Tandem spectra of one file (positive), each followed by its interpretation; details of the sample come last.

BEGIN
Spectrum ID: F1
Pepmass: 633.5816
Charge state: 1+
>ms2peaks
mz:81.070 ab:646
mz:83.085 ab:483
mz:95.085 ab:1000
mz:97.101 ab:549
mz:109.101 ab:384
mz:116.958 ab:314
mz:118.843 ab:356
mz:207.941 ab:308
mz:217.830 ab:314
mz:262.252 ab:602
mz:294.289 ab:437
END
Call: Ion formula C41H77O4+; adduct and structure open. Likely class: Glycerolipids. RT 15.8 min.
Assigned peaks: 81.070: C6H9+ | 83.085: C6H11+ | 95.085: C7H11+ | 97.101: C7H13+ | 109.101: C8H13+

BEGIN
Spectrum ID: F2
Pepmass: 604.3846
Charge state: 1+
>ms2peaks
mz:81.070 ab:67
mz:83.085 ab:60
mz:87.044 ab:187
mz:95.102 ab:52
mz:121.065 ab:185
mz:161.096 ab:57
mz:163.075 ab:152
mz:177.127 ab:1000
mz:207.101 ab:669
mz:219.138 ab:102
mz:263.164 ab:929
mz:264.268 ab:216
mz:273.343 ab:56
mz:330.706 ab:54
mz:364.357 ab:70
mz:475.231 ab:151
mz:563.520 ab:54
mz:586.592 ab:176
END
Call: Ion formula C34H54NO8+; adduct and structure open. Likely class: Benzene and substituted derivatives. RT 15.8 min.
Assigned peaks: 81.070: C6H9+ | 83.085: C6H11+ | 87.044: C4H7O2+ | 121.065: C8H9O+ | 161.096: C11H13O+ | 163.075: C10H11O2+ | 177.127: C12H17O+ | 207.101: C12H15O3+ | 219.138: C14H19O2+ | 263.164: C16H23O3+ | 264.268: C18H34N+ | 364.357: C24H46NO+ | 475.231: C26H35O8+

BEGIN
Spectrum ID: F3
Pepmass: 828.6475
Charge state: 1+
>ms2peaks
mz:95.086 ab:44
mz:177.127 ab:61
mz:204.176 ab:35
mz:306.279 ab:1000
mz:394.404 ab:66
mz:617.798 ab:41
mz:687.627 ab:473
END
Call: Lipid: PE 42:2 (C47H90NO8P, [M+H]+). RT 15.8 min.
Assigned peaks: 95.086: C7H11+ | 177.127: C12H17O+ | 306.279: C20H36NO+ | 394.404: C26H52NO+ | 687.627: C45H83O4+

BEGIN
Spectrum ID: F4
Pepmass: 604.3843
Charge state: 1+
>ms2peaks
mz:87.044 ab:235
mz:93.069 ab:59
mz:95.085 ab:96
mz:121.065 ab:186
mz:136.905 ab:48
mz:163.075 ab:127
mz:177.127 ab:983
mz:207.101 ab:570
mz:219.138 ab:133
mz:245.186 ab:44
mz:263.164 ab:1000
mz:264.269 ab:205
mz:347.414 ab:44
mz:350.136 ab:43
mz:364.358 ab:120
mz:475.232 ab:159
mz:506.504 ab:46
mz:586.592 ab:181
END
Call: Ion formula C34H54NO8+; adduct and structure open. RT 15.9 min.
Assigned peaks: 87.044: C4H7O2+ | 93.069: C7H9+ | 95.085: C7H11+ | 121.065: C8H9O+ | 163.075: C10H11O2+ | 177.127: C12H17O+ | 207.101: C12H15O3+ | 219.138: C14H19O2+ | 263.164: C16H23O3+ | 264.269: C18H34N+ | 364.358: C24H46NO+ | 475.232: C26H35O8+

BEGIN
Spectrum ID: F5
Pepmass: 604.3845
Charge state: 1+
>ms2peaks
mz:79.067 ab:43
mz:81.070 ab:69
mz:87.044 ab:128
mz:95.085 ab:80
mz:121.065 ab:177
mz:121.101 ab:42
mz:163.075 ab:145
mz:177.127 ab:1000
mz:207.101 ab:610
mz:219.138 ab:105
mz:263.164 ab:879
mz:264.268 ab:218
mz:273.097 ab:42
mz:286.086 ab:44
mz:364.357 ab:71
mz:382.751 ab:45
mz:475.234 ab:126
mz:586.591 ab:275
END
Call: Ion formula C34H54NO8+; adduct and structure open. Likely class: Benzene and substituted derivatives. RT 15.9 min.
Assigned peaks: 81.070: C6H9+ | 87.044: C4H7O2+ | 95.085: C7H11+ | 121.065: C8H9O+ | 121.101: C9H13+ | 163.075: C10H11O2+ | 177.127: C12H17O+ | 207.101: C12H15O3+ | 219.138: C14H19O2+ | 263.164: C16H23O3+ | 264.268: C18H34N+ | 273.097: C12H17O7+ | 286.086: C19H12NO2+ | 364.357: C24H46NO+

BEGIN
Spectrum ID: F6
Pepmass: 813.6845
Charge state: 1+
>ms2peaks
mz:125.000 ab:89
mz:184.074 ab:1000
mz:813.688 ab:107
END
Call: SM 42:2;O2, C47H93N2O6P, [M+H]+; sphingomyelin by its class-specific fragments. Sum composition; the individual chains are not resolved. RT 16.2 min.
Assigned peaks: 125.000: C2H6O4P+ | 184.074: C5H15NO4P+ | 813.688: precursor

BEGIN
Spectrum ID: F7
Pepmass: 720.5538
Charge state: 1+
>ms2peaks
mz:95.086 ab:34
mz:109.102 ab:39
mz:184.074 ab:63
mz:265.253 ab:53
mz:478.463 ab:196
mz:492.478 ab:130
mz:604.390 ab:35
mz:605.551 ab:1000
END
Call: Ion formula C39H79NO8P+; adduct and structure open. Likely class: Glycerophospholipids. RT 16.2 min.
Assigned peaks: 184.074: C5H15NO4P+ | 265.253: C18H33O+

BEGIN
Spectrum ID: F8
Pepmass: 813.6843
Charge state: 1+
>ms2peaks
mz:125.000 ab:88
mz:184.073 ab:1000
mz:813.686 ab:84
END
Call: [M+H]+ of SM 42:2;O2, C47H93N2O6P (rule-based lipid annotation). Sum composition; the individual chains are not resolved. RT 16.2 min.
Assigned peaks: 125.000: C2H6O4P+ | 184.073: C5H15NO4P+ | 813.686: precursor

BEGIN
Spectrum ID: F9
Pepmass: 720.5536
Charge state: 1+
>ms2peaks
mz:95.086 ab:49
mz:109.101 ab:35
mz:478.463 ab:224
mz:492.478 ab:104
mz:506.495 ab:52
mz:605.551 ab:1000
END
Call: Ion formula C39H79NO8P+; adduct and structure open. Likely class: Glycerophospholipids. RT 16.2 min.
Assigned peaks: 95.086: C7H11+ | 492.478: C32H62NO2+

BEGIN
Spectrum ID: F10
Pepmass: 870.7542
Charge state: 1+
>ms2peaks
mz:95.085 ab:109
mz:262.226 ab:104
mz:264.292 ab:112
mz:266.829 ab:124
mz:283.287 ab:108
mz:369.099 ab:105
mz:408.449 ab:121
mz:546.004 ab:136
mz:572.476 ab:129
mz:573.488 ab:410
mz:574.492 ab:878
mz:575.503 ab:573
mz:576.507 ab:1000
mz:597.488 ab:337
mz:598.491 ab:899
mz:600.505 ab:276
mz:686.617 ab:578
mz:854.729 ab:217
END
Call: [M+NH4]+ of TG 52:5, C55H96O6 (rule-based lipid annotation). RT 16.3 min.
Assigned peaks: 95.085: C7H11+ | 573.488: C37H65O4+ | 575.503: C37H67O4+ | 597.488: C39H65O4+

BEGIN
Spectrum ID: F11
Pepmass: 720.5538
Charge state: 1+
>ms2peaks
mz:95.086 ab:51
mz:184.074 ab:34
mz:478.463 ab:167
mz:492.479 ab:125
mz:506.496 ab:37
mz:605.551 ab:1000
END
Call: Ion formula C39H79NO8P+; adduct and structure open. Likely class: Glycerophospholipids. RT 16.3 min.
Assigned peaks: 95.086: C7H11+

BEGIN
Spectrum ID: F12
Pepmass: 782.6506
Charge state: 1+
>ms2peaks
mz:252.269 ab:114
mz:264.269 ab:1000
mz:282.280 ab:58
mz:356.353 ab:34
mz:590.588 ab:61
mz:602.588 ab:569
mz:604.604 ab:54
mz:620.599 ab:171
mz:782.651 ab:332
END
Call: [M+H]+ of HexCer 18:1;O2/22:1, C46H87NO8 (rule-based lipid annotation). RT 16.3 min.
Assigned peaks: 252.269: C17H34N+ | 264.269: C18H34N+ | 604.604: C40H78NO2+ | 620.599: C40H78NO3+ | 782.651: precursor

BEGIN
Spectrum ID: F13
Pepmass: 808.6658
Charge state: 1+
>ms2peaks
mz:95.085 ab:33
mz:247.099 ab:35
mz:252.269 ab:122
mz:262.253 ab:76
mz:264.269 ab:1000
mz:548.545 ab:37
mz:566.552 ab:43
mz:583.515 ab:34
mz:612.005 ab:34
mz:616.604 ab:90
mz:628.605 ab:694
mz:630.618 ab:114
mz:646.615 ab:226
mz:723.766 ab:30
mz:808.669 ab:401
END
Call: Level 3: HexCer 18:1;O2/24:2 | C48H89NO8 | [M+H]+. RT 16.4 min.
Assigned peaks: 252.269: C17H34N+ | 262.253: C18H32N+ | 264.269: C18H34N+ | 566.552: C36H72NO3+ | 630.618: C42H80NO2+ | 808.669: precursor

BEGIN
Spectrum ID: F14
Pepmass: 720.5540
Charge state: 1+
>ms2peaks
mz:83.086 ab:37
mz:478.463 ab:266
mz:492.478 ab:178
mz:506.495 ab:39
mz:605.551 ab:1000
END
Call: Ion formula C39H79NO8P+; adduct and structure open. Likely class: Glycerophospholipids. RT 16.4 min.
Assigned peaks: 492.478: C32H62NO2+

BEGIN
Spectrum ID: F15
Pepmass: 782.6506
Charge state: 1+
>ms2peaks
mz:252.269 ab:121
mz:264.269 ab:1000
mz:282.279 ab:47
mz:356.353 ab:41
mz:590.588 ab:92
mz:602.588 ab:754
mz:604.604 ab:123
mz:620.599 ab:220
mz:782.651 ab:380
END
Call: Fragments are those of a hexosylceramide. Mass fits HexCer 18:1;O2/22:1, C46H87NO8, as [M+H]+. RT 16.4 min.
Assigned peaks: 252.269: C17H34N+ | 264.269: C18H34N+ | 282.279: C18H36NO+ | 356.353: C22H46NO2+ | 590.588: C39H76NO2+ | 602.588: C40H76NO2+ | 604.604: C40H78NO2+ | 620.599: C40H78NO3+ | 782.651: precursor

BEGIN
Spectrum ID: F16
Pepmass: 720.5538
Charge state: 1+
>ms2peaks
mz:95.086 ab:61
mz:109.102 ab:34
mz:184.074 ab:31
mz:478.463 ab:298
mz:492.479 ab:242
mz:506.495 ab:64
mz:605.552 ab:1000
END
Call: Ion formula C39H79NO8P+; adduct and structure open. Likely class: Glycerophospholipids. RT 16.4 min.
Assigned peaks: 95.086: C7H11+

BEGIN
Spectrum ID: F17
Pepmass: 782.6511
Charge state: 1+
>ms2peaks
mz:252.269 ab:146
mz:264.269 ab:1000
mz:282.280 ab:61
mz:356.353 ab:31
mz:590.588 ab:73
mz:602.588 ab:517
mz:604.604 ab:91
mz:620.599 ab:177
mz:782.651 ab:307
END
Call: Fragments are those of a hexosylceramide. Mass fits HexCer 18:1;O2/22:1, C46H87NO8, as [M+H]+. RT 16.4 min.
Assigned peaks: 252.269: C17H34N+ | 264.269: C18H34N+ | 282.280: C18H36NO+ | 782.651: precursor

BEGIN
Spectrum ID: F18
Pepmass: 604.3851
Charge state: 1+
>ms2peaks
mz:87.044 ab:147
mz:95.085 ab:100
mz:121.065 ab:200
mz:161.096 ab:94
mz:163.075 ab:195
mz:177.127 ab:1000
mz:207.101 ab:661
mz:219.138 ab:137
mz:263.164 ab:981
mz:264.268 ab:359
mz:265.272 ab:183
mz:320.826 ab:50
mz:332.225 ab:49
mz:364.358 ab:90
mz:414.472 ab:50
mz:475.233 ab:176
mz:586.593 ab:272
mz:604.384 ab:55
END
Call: Ion formula C34H54NO8+; adduct and structure open. Likely class: Benzene and substituted derivatives. RT 16.4 min.
Assigned peaks: 87.044: C4H7O2+ | 95.085: C7H11+ | 121.065: C8H9O+ | 161.096: C11H13O+ | 163.075: C10H11O2+ | 177.127: C12H17O+ | 207.101: C12H15O3+ | 219.138: C14H19O2+ | 263.164: C16H23O3+ | 264.268: C18H34N+ | 475.233: C26H35O8+ | 604.384: precursor

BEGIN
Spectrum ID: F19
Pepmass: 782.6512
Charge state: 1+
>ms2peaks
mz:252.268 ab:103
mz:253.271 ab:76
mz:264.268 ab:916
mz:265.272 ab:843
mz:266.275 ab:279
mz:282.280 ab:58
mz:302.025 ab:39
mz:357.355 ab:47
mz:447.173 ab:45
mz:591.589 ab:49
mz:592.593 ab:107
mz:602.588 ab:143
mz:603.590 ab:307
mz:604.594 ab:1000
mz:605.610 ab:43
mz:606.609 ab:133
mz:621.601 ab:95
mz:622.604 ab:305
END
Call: Lipid: HexCer 18:1;O2/22:1 (C46H87NO8, [M+H]+). RT 16.5 min.
Assigned peaks: 252.268: C17H34N+ | 264.268: C18H34N+ | 282.280: C18H36NO+ | 592.593: C43H76+• | 602.588: C40H76NO2+ | 604.594: C44H76+• | 606.609: C44H78+• | 622.604: C44H78O+•

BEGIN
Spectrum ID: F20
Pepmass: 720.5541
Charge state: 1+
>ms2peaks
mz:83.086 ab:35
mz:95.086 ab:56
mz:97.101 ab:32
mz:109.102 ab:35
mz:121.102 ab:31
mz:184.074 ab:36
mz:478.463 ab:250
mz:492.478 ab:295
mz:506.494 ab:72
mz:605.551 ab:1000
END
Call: Ion formula C39H79NO8P+; adduct and structure open. Likely class: Glycerophospholipids. RT 16.5 min.
Assigned peaks: 95.086: C7H11+ | 492.478: C32H62NO2+ | 506.494: C33H64NO2+

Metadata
Mass spectrometer: Orbitrap Fusion Lumos
Study design: Bifidobacterium longum was grown for 8 hours with or without a bile salt hydrolase inhibitor (GR-7) and with cholic acid and deoxycholic acid. The study examines how inhibiting bile salt hydrolase changes the metabolome, with media and blank controls.
Run details: run type: blank; method: C18 reverse phase, positive ESI, Orbitrap Fusion Lumos
Study: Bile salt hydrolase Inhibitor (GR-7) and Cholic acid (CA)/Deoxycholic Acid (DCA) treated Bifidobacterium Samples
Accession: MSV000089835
